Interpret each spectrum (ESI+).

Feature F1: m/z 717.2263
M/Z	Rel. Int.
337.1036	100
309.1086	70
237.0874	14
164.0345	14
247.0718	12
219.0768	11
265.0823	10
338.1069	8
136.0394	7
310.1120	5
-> Unassigned. Elutes at 5.6 min.

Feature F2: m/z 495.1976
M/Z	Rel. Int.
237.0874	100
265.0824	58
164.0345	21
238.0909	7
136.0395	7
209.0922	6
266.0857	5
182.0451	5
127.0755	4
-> Composition C23H31N2O10+; not identified further. Likely class: Benzene and substituted derivatives. Elutes at 5.7 min.
Peak formulas, by exact mass: 265.0824: C12H13N2O5+; 237.0874: C11H13N2O4+; 209.0922: C10H13N2O3+; 182.0451: C8H8NO4+; 164.0345: C8H6NO3+; 136.0395: C7H6NO2+; 127.0755: C7H11O2+

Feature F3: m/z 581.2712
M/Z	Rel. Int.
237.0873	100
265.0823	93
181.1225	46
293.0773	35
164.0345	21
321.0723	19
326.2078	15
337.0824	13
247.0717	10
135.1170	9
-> Likely formula C28H40N2O11 ([M+H]+, ion C28H41N2O11+). Elutes at 5.6 min.
Peak formulas, by exact mass: 326.2078: C18H30O5+•; 321.0723: C14H13N2O7+; 293.0773: C13H13N2O6+; 265.0823: C12H13N2O5+; 247.0717: C12H11N2O4+; 237.0873: C11H13N2O4+; 181.1225: C11H17O2+; 164.0345: C8H6NO3+; 135.1170: C10H15+

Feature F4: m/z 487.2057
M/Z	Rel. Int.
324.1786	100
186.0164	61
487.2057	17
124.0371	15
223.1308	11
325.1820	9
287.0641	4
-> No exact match. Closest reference: 2-ethyl-4-[(Z)-2-[(3-formamido-2-hydroxybenzoyl)amino]but-2-enoyl]oxy-3-(2-methylbutanoyloxy)pentanoic acid, CCC(=NC(=O)c1cccc(NC=O)c1O)C(=O)OC(C)C(OC(=O)C(C)CC)C(CC)C(=O)O ([M+Na]+ 515.2000), shifted by -27.9949 (-CO). Ion C23H32N2NaO8+, neutral C23H32N2O8. The link is tentative. Elutes at 5.7 min.
Peak formulas, by exact mass: 487.2057: C23H32N2NaO8+ (precursor); 324.1786: C15H27NNaO5+; 287.0641: C12H12N2NaO5+; 223.1308: C11H20NaO3+; 186.0164: C8H5NNaO3+; 124.0371: C4H7NNaO2+

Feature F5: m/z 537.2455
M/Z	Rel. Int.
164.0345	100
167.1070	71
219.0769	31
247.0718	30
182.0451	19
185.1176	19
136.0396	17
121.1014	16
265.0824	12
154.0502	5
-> Composition C26H37N2O10+; not identified further. Likely class: Benzene and substituted derivatives. Elutes at 5.3 min.
Peak formulas, by exact mass: 265.0824: C12H13N2O5+; 247.0718: C12H11N2O4+; 219.0769: C11H11N2O3+; 185.1176: C10H17O3+; 182.0451: C8H8NO4+; 167.1070: C10H15O2+; 164.0345: C8H6NO3+; 154.0502: C7H8NO3+; 136.0396: C7H6NO2+; 121.1014: C9H13+

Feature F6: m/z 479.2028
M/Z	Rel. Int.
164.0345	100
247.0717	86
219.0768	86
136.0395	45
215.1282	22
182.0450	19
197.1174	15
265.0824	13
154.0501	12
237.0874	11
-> Likely formula C23H30N2O9 ([M+H]+, ion C23H31N2O9+). Elutes at 5.4 min.
Peak formulas, by exact mass: 265.0824: C12H13N2O5+; 247.0717: C12H11N2O4+; 237.0874: C11H13N2O4+; 219.0768: C11H11N2O3+; 215.1282: C11H19O4+; 197.1174: C11H17O3+; 182.0450: C8H8NO4+; 164.0345: C8H6NO3+; 154.0501: C7H8NO3+; 136.0395: C7H6NO2+

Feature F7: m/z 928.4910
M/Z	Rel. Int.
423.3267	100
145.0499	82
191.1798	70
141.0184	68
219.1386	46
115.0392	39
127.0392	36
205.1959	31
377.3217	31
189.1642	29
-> Likely formula C46H70O18 ([M+NH4]+, ion C46H74NO18+). Elutes at 5.8 min.
Peak formulas, by exact mass: 423.3267: C29H43O2+; 377.3217: C28H41+; 219.1386: C14H19O2+; 205.1959: C15H25+; 191.1798: C14H23+; 189.1642: C14H21+; 145.0499: C6H9O4+; 141.0184: C6H5O4+; 127.0392: C6H7O3+; 115.0392: C5H7O3+

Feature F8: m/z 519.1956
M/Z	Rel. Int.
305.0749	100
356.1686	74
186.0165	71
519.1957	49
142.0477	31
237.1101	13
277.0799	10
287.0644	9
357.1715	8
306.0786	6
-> Likely formula C23H32N2O10 ([M+Na]+, ion C23H32N2NaO10+). Elutes at 5.4 min.
Peak formulas, by exact mass: 519.1957: C23H32N2NaO10+ (precursor); 305.0749: C12H14N2NaO6+; 287.0644: C12H12N2NaO5+; 277.0799: C11H14N2NaO5+; 237.1101: C11H18NaO4+; 186.0165: C8H5NNaO3+; 142.0477: C4H9NNaO3+

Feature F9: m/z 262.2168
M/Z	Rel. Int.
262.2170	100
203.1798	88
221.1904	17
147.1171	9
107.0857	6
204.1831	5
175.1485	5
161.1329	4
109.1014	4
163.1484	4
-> Composition C17H28NO+; not identified further. Elutes at 5.5 min.
Peak formulas, by exact mass: 262.2170: C17H28NO+ (precursor); 221.1904: C15H25O+ loss of C2H3N; 203.1798: C15H23+ loss of C2H5NO; 175.1485: C13H19+ loss of C4H9NO; 163.1484: C12H19+ loss of C5H9NO; 161.1329: C12H17+; 147.1171: C11H15+; 109.1014: C8H13+; 107.0857: C8H11+

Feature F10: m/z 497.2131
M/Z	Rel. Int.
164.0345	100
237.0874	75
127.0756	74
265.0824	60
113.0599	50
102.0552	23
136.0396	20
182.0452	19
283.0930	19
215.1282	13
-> Likely formula C23H32N2O10 ([M+H]+, ion C23H33N2O10+). Elutes at 5.4 min.
Peak formulas, by exact mass: 283.0930: C12H15N2O6+; 265.0824: C12H13N2O5+; 237.0874: C11H13N2O4+; 215.1282: C11H19O4+; 182.0452: C8H8NO4+; 164.0345: C8H6NO3+; 136.0396: C7H6NO2+; 127.0756: C7H11O2+; 113.0599: C6H9O2+; 102.0552: C4H8NO2+

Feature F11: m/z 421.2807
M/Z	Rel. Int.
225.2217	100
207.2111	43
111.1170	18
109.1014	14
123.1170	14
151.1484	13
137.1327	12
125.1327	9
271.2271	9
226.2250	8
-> Likely formula C21H40O8 ([M+H]+, ion C21H41O8+). Another ion of the same compound would help confirm this. Elutes at 5.6 min.
Peak formulas, by exact mass: 271.2271: C16H31O3+; 225.2217: C15H29O+; 207.2111: C15H27+; 151.1484: C11H19+; 137.1327: C10H17+; 125.1327: C9H17+; 123.1170: C9H15+; 111.1170: C8H15+; 109.1014: C8H13+

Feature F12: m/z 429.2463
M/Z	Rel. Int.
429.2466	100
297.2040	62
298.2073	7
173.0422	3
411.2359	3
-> Likely formula C20H38O8 ([M+Na]+, ion C20H38NaO8+). Elutes at 5.4 min.
Peak formulas, by exact mass: 429.2466: C20H38NaO8+ (precursor); 411.2359: C20H36NaO7+ loss of H2O; 297.2040: C15H30NaO4+; 173.0422: C5H10NaO5+

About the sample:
Organism or sample type: Streptomyces sp.
Mass spectrometer: Q Exactive
Sample: time: 14 days; medium: ISP-2 agar; material: culture extract; method: C18 reversed phase, positive mode DDA, Q Exactive; extract: methanol
Dataset: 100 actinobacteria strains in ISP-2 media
